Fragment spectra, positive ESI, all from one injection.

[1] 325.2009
> 67.0547 574 C5H7+
> 71.0495 394 C4H7O+
> 81.0702 389 C6H9+
> 95.0857 380 C7H11+
> 97.1014 521 C7H13+
> 107.0493 640 C7H7O+
> 109.1014 999 C8H13+
> 113.0599 362 C6H9O2+
> 119.0858 430 C9H11+
> 125.0964 513 C8H13O+
> 137.0963 771 C9H13O+
> 147.0442 828 C9H7O2+
> 155.1069 364 C9H15O2+
> 173.1174 377 C9H17O3+
> 271.1696 371 C18H23O2+ loss of 3 H2O
> 289.1801 956 C18H25O3+ loss of 2 H2O
> 307.1910 574 C18H27O4+ loss of H2O
> 325.1999 382 C18H29O5+ (precursor)
Call: Composition C18H29O5+; not identified further. Observed at 7.1 min.

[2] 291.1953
> 67.0547 169 C5H7+
> 79.0544 160 C6H7+
> 81.0702 236 C6H9+
> 93.0700 246 C7H9+
> 95.0856 217 C7H11+
> 105.0701 186 C8H9+
> 107.0856 322 C8H11+
> 109.0648 249 C7H9O+
> 119.0859 201 C9H11+
> 121.1014 162
> 131.0857 253 C10H11+
> 133.1015 136
> 135.0808 298 C9H11O+
> 145.1016 217 C11H13+
> 147.1169 207 C11H15+
> 149.0964 186 C10H13O+
> 273.1851 561 C18H25O2+ loss of H2O
> 291.1954 999 C18H27O3+ (precursor)
Call: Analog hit: FA 18:2;O3 | [M+H-2H2O]+ | delta -2.0157 | -H2. That gives C18H27O3+. The formula is firmer than the structure. Observed at 7.1 min.

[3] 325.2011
> 67.0547 278 C5H7+
> 74.0968 847
> 81.0702 265 C6H9+
> 93.0700 278 C7H9+
> 95.0857 256 C7H11+
> 97.1014 324 C7H13+
> 107.0493 372 C7H7O+
> 109.0649 563 C7H9O+
> 121.0650 256 C8H9O+
> 123.0805 563 C8H11O+
> 125.0963 397 C8H13O+
> 135.0805 298 C9H11O+
> 153.0912 253 C9H13O2+
> 159.0809 460 C11H11O+
> 271.1696 338 C18H23O2+ loss of 3 H2O
> 289.1802 999 C18H25O3+ loss of 2 H2O
> 307.1907 539 C18H27O4+ loss of H2O
> 325.2000 319 C18H29O5+ (precursor)
Call: Composition C18H29O5+; not identified further. Observed at 7.2 min.

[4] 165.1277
> 57.0340 44 C3H5O+
> 67.0547 112 C5H7+ loss of C6H10O
> 79.0545 98 C6H7+ loss of C5H10O
> 81.0701 415 C6H9+ loss of C5H8O
> 83.0494 51 C5H7O+ loss of C6H10
> 91.0543 147 C7H7+ loss of C4H10O
> 93.0700 175 C7H9+ loss of C4H8O
> 95.0857 102 C7H11+ loss of C4H6O
> 97.0649 47 C6H9O+ loss of C5H8
> 105.0700 346 C8H9+ loss of C3H8O
> 107.0857 187 C8H11+ loss of C3H6O
> 109.0650 59 C7H9O+ loss of C4H8
> 119.0857 294 C9H11+ loss of C2H6O
> 121.1013 440
> 123.0807 37
> 123.1170 88 C9H15+ loss of C2H2O
> 147.1170 999 C11H15+ loss of H2O
> 165.1277 938 C11H17O+ (precursor)
Call: Composition C11H17O+; not identified further. Likely class: Organooxygen compounds. Observed at 7.2 min.

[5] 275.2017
> 67.0548 128 C5H7+
> 81.0701 157 C6H9+
> 91.0543 111 C7H7+
> 93.0699 108 C7H9+
> 95.0857 153 C7H11+
> 105.0701 308 C8H9+
> 107.0855 135 C8H11+
> 109.1015 87 C8H13+
> 119.0858 308 C9H11+
> 121.1011 110
> 131.0856 96 C10H11+
> 133.1012 309
> 145.1011 165 C11H13+
> 147.1169 262 C11H15+
> 159.1169 81 C12H15+
> 221.1543 94 C14H21O2+ loss of C4H6
> 257.1925 126
> 275.2009 999 C18H27O2+ (precursor)
Call: Composition C18H27O2+; not identified further. Observed at 7.1 min.

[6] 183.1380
> 55.0548 163 C4H7+
> 67.0547 210 C5H7+
> 69.0703 326 C5H9+
> 72.0812 133
> 81.0702 999 C6H9+
> 83.0858 130 C6H11+
> 85.0650 131 C5H9O+ loss of C6H10O
> 91.0543 144 C7H7+ loss of C4H12O2
> 93.0701 140 C7H9+ loss of C4H10O2
> 95.0857 257 C7H11+ loss of C4H8O2
> 105.0700 361 C8H9+ loss of C3H10O2
> 107.0856 177 C8H11+ loss of C3H8O2
> 113.9638 223
> 119.0857 311 C9H11+ loss of C2H8O2
> 121.1014 417
> 123.1169 656 C9H15+ loss of C2H4O2
> 147.1170 993 C11H15+ loss of 2 H2O
> 165.1277 511 C11H17O+ loss of H2O
Call: Composition C11H19O2+; not identified further. Observed at 7.2 min.

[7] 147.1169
> 55.0549 22
> 67.0546 46 C5H7+ loss of C6H8
> 69.0703 15
> 79.0545 32 C6H7+ loss of C5H8
> 81.0701 36 C6H9+ loss of C5H6
> 91.0544 252 C7H7+ loss of C4H8
> 93.0700 28 C7H9+ loss of C4H6
> 105.0700 609 C8H9+ loss of C3H6
> 119.0857 580 C9H11+ loss of C2H4
> 123.9644 24
> 145.1017 24
> 147.1170 999 C11H15+ (precursor)
Call: Composition C11H15+; not identified further. Observed at 7.2 min.

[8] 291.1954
> 81.0702 213 C6H9+
> 93.0701 183 C7H9+
> 95.0856 230 C7H11+
> 105.0699 198 C8H9+
> 107.0857 298 C8H11+
> 109.0649 270 C7H9O+
> 109.1013 206 C8H13+
> 119.0855 239 C9H11+
> 121.1013 264
> 131.0858 278 C10H11+
> 135.0808 242 C9H11O+
> 145.1015 298 C11H13+
> 147.1167 176 C11H15+
> 149.0965 211 C10H13O+
> 151.0752 155
> 157.1018 170 C12H13+
> 273.1854 579 C18H25O2+ loss of H2O
> 291.1960 999 C18H27O3+ (precursor)
Call: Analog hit: FA 18:2;O3 | [M+H-2H2O]+ | delta -2.0157 | -H2. Ion formula C18H27O3+. The link is tentative. Observed at 7.2 min.

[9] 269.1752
> 67.0547 62 C5H7+
> 81.0702 105 C6H9+
> 83.0494 999 C5H7O+
> 93.0701 89 C7H9+
> 107.0857 171 C8H11+
> 119.0855 87 C9H11+
> 125.0962 243 C8H13O+
> 133.1015 60
> 135.0805 897 C9H11O+
> 147.1169 70 C11H15+
> 151.1115 75 C10H15O+
> 153.0912 507 C9H13O2+
> 167.1073 88 C10H15O2+
> 177.0909 74
> 195.1019 201 C11H15O3+ loss of C4H10O
> 233.1540 220 C15H21O2+ loss of 2 H2O
> 251.1646 142 C15H23O3+ loss of H2O
> 269.1749 227 C15H25O4+ (precursor)
Call: Composition C15H25O4+; not identified further. Observed at 7.2 min.

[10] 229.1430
> 57.0341 119 C3H5O+
> 67.0547 557 C5H7+
> 81.0702 102 C6H9+
> 83.0858 78 C6H11+
> 91.0544 48 C7H7+
> 93.0701 58 C7H9+
> 95.0856 128 C7H11+
> 109.1014 999 C8H13+
> 111.0804 46 C7H11O+
> 119.0857 99 C9H11+
> 137.0962 63 C9H13O+ loss of C3H8O3
> 153.0910 58 C9H13O2+ loss of C3H8O2
> 155.1070 201 C9H15O2+ loss of C3H6O2
> 163.9404 71
> 164.9431 61
> 169.1222 52 C10H17O2+ loss of C2H4O2
> 173.1175 237 C9H17O3+ loss of C3H4O
> 229.1435 490 C12H21O4+ (precursor)
Call: Ion C12H21O4+, likely [M+H]+ of C12H20O4; structure open. Observed at 7.1 min.

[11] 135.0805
> 71.0295 29
> 79.0545 40 C6H7+ loss of C3H4O
> 91.0543 86 C7H7+ loss of C2H4O
> 93.0701 19 C7H9+ loss of C2H2O
> 105.0700 47 C8H9+ loss of CH2O
> 107.0494 10
> 107.0856 271 C8H11+ loss of CO
> 109.0649 40 C7H9O+ loss of C2H2
> 115.0543 104
> 117.0700 173 C9H9+ loss of H2O
> 119.0606 6
> 133.0650 8
> 135.0805 999 C9H11O+ (precursor)
Call: Composition C9H11O+; not identified further. Observed at 7.2 min.

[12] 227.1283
> 67.0547 56 C5H7+
> 69.0703 45 C5H9+
> 79.0545 107 C6H7+
> 81.0702 119 C6H9+
> 83.0858 74 C6H11+
> 93.0700 180 C7H9+
> 95.0857 267 C7H11+
> 107.0492 55 C7H7O+
> 107.0857 181 C8H11+
> 119.0857 88 C9H11+
> 121.1013 146
> 135.1170 605
> 145.1014 287 C11H13+ loss of CH6O4
> 163.1120 951 C11H15O+ loss of CH2O2 + H2O
> 181.1225 167 C11H17O2+ loss of CH2O2
> 209.1175 142 C12H17O3+ loss of H2O
> 209.1534 46
> 227.1281 999 C12H19O4+ (precursor)
Call: Composition C12H19O4+; not identified further. Observed at 7.1 min.

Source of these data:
MS platform: Q Exactive
Method: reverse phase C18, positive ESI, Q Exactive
Material: Pickles
Extract: methanol-water 1:1
Data set: Burger ingredients common human diet
Tags: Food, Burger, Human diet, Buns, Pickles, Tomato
